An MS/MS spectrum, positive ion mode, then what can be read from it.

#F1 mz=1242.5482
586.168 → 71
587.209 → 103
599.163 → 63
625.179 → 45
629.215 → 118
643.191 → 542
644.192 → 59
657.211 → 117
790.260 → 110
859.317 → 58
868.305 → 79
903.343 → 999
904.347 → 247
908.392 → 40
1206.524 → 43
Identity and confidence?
No confident match or formula. RT 6.5 min.

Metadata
Sample origin: Bradyrhizobium sp. CF659
Acquired on: Q Exactive
Run details: strain: Bradyrhizobium sp. CF659; material: culture supernatant; method: C18 reverse phase, positive mode, Q Exactive; medium: R2A; extract: methanol-water (1:1)
Study: Populus trees 153 microbial isolates
Tags: Populus tree, Plant-microbiome
Repository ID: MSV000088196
